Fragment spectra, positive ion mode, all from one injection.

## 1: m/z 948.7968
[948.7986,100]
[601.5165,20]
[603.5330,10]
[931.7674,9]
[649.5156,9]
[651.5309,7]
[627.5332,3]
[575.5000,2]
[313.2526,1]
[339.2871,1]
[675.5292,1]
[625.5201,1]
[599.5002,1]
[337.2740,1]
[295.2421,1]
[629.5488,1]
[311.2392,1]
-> Ion formula C61H106NO6+; adduct and structure open. Likely class: Glycerolipids. (p = 1.00). RT 10.2 min.
Peak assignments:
- 948.7986 precursor
- 651.5309 C43H71O4+
- 649.5156 C43H69O4+
- 627.5332 C41H71O4+
- 625.5201 C41H69O4+
- 603.5330 C39H71O4+
- 601.5165 C39H69O4+
- 599.5002 C39H67O4+
- 575.5000 C37H67O4+
- 313.2526 C22H33O+

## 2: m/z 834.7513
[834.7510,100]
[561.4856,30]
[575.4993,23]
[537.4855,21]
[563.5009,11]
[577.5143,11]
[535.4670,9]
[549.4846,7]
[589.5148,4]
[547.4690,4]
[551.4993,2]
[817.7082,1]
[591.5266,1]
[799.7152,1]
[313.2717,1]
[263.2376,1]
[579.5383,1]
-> triacylglycerol; TG 49:2; C52H96O6; [M+NH4]+. Sum composition; the individual chains are not resolved. RT 10.3 min.
Peak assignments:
- 834.7510 precursor
- 563.5009 C36H67O4+
- 561.4856 C36H65O4+
- 549.4846 C35H65O4+
- 547.4690 C35H63O4+
- 537.4855 C34H65O4+

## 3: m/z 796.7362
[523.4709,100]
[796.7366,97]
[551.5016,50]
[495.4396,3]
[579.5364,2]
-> Lipid: TG 46:0 (C49H94O6, [M+NH4]+). RT 10.3 min.
Peak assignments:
- 796.7366 precursor
- 551.5016 C35H67O4+
- 523.4709 C33H63O4+

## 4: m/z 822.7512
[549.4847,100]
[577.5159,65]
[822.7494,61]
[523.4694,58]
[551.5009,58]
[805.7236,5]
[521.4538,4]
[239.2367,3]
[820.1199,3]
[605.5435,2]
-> [M+NH4]+ of TG 48:1, C51H96O6 (rule-based lipid annotation). Sum composition; the individual chains are not resolved. RT 10.3 min.
Peak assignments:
- 822.7494 precursor
- 805.7236 C51H97O6+ (loss of NH3)
- 577.5159 C37H69O4+
- 551.5009 C35H67O4+
- 549.4847 C35H65O4+
- 523.4694 C33H63O4+

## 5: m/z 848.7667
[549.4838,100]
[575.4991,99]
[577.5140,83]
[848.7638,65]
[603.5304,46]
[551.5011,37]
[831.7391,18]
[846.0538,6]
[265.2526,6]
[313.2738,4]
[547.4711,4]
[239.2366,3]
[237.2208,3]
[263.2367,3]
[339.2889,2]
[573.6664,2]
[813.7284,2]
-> triacylglycerol; TG 50:2; C53H98O6; [M+NH4]+. RT 10.3 min.
Peak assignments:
- 848.7638 precursor
- 831.7391 C53H99O6+ (loss of NH3)
- 551.5011 C35H67O4+
- 265.2526 C18H33O+

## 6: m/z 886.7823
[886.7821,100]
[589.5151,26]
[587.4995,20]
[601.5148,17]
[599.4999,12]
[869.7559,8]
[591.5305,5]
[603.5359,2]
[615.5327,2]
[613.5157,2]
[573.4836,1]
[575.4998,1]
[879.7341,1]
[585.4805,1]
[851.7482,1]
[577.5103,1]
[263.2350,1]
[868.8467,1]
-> Level 3: TG 53:4 | C56H100O6 | [M+NH4]+. RT 10.4 min.
Peak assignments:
- 886.7821 precursor
- 869.7559 C56H101O6+ (loss of NH3)
- 615.5327 C40H71O4+
- 613.5157 C40H69O4+
- 603.5359 C39H71O4+
- 599.4999 C39H67O4+

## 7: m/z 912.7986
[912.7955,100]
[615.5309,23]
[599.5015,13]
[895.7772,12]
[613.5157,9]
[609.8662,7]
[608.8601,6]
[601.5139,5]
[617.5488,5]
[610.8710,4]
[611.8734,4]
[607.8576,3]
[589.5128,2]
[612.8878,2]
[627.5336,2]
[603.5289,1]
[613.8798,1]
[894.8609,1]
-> Lipid: TG 55:5 (C58H102O6, [M+NH4]+). RT 10.4 min.
Peak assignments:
- 912.7955 precursor
- 895.7772 C58H103O6+ (loss of NH3)
- 627.5336 C41H71O4+
- 617.5488 C40H73O4+
- 613.5157 C40H69O4+
- 599.5015 C39H67O4+

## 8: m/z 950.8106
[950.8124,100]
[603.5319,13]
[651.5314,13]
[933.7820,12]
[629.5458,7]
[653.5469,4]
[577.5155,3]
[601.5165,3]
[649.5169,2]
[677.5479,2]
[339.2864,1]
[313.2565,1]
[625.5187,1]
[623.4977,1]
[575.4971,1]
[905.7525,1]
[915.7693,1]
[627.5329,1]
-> Ion formula C61H108NO6+; adduct and structure open. Likely class: Glycerolipids. (p = 1.00). RT 10.4 min.
Peak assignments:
- 950.8124 precursor
- 677.5479 C45H73O4+
- 653.5469 C43H73O4+
- 651.5314 C43H71O4+
- 649.5169 C43H69O4+
- 627.5329 C41H71O4+
- 625.5187 C41H69O4+
- 603.5319 C39H71O4+
- 601.5165 C39H69O4+

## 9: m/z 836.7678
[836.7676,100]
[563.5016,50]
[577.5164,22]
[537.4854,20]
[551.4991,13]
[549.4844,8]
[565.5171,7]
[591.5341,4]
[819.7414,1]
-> Level 3: TG 49:1 | C52H98O6 | [M+NH4]+. RT 10.5 min.
Peak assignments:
- 836.7676 precursor
- 591.5341 C38H71O4+
- 577.5164 C37H69O4+
- 565.5171 C36H69O4+
- 563.5016 C36H67O4+
- 537.4854 C34H65O4+

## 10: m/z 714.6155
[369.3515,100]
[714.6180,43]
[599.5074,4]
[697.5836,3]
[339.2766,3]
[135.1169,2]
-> Level 3: CE 22:6 | C49H76O2 | [M+NH4]+. RT 10.5 min.
Peak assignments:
- 714.6180 precursor
- 369.3515 C27H45+

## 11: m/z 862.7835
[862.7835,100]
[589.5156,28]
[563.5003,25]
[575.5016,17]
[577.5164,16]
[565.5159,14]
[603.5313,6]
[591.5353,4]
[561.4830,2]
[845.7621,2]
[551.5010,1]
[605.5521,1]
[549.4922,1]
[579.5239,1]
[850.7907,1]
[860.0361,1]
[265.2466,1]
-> triacylglycerol; TG 51:2; C54H100O6; [M+NH4]+. RT 10.5 min.
Peak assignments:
- 862.7835 precursor
- 845.7621 C54H101O6+ (loss of NH3)
- 605.5521 C39H73O4+
- 603.5313 C39H71O4+
- 591.5353 C38H71O4+
- 589.5156 C38H69O4+
- 577.5164 C37H69O4+
- 575.5016 C37H67O4+
- 565.5159 C36H69O4+
- 563.5003 C36H67O4+
- 551.5010 C35H67O4+

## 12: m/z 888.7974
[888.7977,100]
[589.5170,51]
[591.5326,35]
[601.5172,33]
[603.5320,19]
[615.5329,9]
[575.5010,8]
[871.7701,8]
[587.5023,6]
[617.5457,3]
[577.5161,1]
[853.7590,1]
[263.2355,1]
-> Level 3: TG 53:3 | C56H102O6 | [M+NH4]+. RT 10.5 min.
Peak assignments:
- 888.7977 precursor
- 871.7701 C56H103O6+ (loss of NH3)
- 615.5329 C40H71O4+
- 603.5320 C39H71O4+
- 601.5172 C39H69O4+
- 591.5326 C38H71O4+
- 589.5170 C38H69O4+
- 587.5023 C38H67O4+
- 575.5010 C37H67O4+

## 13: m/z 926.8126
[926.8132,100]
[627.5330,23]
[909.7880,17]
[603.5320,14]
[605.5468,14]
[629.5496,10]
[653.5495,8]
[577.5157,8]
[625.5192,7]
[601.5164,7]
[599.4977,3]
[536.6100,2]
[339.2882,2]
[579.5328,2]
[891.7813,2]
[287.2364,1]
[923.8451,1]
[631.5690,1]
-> [M+NH4]+ of TG 56:5, C59H104O6 (rule-based lipid annotation). RT 10.5 min.
Peak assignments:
- 926.8132 precursor
- 909.7880 C59H105O6+ (loss of NH3)
- 891.7813 C59H103O5+ (loss of H2O + NH3)
- 653.5495 C43H73O4+
- 631.5690 C41H75O4+
- 629.5496 C41H73O4+
- 627.5330 C41H71O4+
- 625.5192 C41H69O4+
- 603.5320 C39H71O4+
- 601.5164 C39H69O4+
- 579.5328 C37H71O4+
- 577.5157 C37H69O4+
- 536.6100 C37H78N+
- 339.2882 C21H39O3+
- 287.2364 C20H31O+

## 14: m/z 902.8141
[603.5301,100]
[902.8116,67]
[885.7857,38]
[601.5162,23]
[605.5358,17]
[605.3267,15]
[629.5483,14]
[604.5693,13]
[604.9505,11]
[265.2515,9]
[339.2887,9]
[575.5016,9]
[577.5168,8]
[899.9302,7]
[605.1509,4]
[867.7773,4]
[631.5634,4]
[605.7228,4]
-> Lipid: TG 54:3 (C57H104O6, [M+NH4]+). RT 10.6 min.
Peak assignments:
- 902.8116 precursor
- 885.7857 C57H105O6+ (loss of NH3)
- 867.7773 C57H103O5+ (loss of H2O + NH3)
- 629.5483 C41H73O4+
- 605.5358 C38H71NO4+•
- 604.5693 C39H74NO3+
- 601.5162 C39H69O4+
- 577.5168 C37H69O4+
- 575.5016 C37H67O4+
- 339.2887 C21H39O3+
- 265.2515 C18H33O+

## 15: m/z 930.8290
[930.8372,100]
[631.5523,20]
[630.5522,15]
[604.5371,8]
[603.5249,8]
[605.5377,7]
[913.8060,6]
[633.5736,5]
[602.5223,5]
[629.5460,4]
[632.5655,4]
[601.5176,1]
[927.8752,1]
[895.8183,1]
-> No annotation. RT 10.6 min.

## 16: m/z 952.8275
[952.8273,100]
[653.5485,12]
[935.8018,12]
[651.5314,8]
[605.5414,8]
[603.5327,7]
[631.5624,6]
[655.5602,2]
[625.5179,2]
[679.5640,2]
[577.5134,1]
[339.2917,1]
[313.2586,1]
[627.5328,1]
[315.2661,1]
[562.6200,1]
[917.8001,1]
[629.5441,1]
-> Ion formula C61H110NO6+; adduct and structure open. Likely class: Glycerolipids. (p = 1.00). RT 10.6 min.
Peak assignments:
- 952.8273 precursor
- 935.8018 C61H107O6+ (loss of NH3)
- 917.8001 C61H105O5+ (loss of H2O + NH3)
- 679.5640 C45H75O4+
- 653.5485 C43H73O4+
- 651.5314 C43H71O4+
- 631.5624 C41H75O4+
- 627.5328 C41H71O4+
- 625.5179 C41H69O4+
- 605.5414 C38H71NO4+•
- 603.5327 C39H71O4+

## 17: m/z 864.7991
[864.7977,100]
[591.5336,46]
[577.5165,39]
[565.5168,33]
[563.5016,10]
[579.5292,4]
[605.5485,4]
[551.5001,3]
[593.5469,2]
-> [M+NH4]+ of TG 51:1, C54H102O6 (rule-based lipid annotation). RT 10.7 min.
Peak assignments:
- 864.7977 precursor
- 605.5485 C39H73O4+
- 591.5336 C38H71O4+
- 577.5165 C37H69O4+
- 565.5168 C36H69O4+
- 563.5016 C36H67O4+

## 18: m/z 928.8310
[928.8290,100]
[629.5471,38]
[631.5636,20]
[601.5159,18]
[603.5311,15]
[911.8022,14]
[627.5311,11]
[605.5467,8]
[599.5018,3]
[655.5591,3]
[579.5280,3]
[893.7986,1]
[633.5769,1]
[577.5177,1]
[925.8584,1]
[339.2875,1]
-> Level 3: TG 56:4 | C59H106O6 | [M+NH4]+. RT 10.7 min.
Peak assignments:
- 928.8290 precursor
- 911.8022 C59H107O6+ (loss of NH3)
- 631.5636 C41H75O4+
- 629.5471 C41H73O4+
- 627.5311 C41H71O4+
- 601.5159 C39H69O4+
- 599.5018 C39H67O4+

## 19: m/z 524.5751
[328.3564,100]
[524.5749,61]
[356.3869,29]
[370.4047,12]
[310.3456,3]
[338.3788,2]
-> Ion formula C35H74NO+; adduct and structure open. Likely class: Organonitrogen compounds. (p = 0.98). RT 10.7 min.
Peak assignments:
- 524.5749 precursor
- 370.4047 C24H52NO+ (loss of C11H22)
- 356.3869 C23H50NO+ (loss of C12H24)
- 328.3564 C21H46NO+ (loss of C14H28)

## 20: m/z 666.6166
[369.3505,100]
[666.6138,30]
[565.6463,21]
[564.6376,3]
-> Fragments are those of a cholesteryl ester. Mass fits CE 18:2, C45H76O2, as [M+NH4]+. RT 10.7 min.
Peak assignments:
- 666.6138 precursor
- 369.3505 C27H45+

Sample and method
Source: Mus musculus
Treatment: high-fat diet plus streptozotocin
Time: 16 weeks of age
Strain: C57BL/6
Material: dorsal root ganglia
Title: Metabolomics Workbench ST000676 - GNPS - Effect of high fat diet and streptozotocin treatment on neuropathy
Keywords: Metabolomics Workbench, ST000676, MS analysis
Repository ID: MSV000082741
